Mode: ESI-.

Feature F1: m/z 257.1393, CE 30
57.035(288) <C3H5O->; 59.014(364) <C2H3O2- (C11H18O3 lost)>; 73.041(279); 87.009(754) <C3H3O3- (C10H18O2 lost)>; 153.092(592) <C9H13O2- (C4H8O3 lost)>
257.140(999) <C13H21O5- precursor>
The ion is C13H21O5-. Confidence 0.99. RT 354 s.

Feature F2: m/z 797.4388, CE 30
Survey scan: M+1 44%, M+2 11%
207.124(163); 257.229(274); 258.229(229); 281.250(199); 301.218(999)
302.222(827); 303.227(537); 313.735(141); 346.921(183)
Not annotated. RT 354 s.

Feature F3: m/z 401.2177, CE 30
51.948(188); 59.014(999) <C2H3O2->; 76.931(195); 87.008(249) <C3H3O3->
The ion is C20H33O8-. Confidence 0.99. RT 354 s.

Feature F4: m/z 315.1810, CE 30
59.014(999) <C2H3O2->; 87.009(181) <C3H3O3->; 315.183(306) <C16H27O6- precursor>
The ion is C16H27O6-. Confidence 0.99. RT 354 s.

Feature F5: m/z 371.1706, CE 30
59.014(999) <C2H3O2->; 63.913(323); 87.009(403) <C3H3O3->; 87.045(265) <C4H7O2->
The ion is C18H27O8-. Confidence 0.98. RT 354 s.

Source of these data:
Organism or sample type: Caenorhabditis elegans
Mass spectrometer: Thermo Orbitrap ID-X Tribrid
Time: day 1 adult
Medium: NGM plates with OP50, 51 mM NaCl
Genotype: wild type
Method: negative mode lipidomics, C18
Material: whole worms (day 1 adults)
Sample: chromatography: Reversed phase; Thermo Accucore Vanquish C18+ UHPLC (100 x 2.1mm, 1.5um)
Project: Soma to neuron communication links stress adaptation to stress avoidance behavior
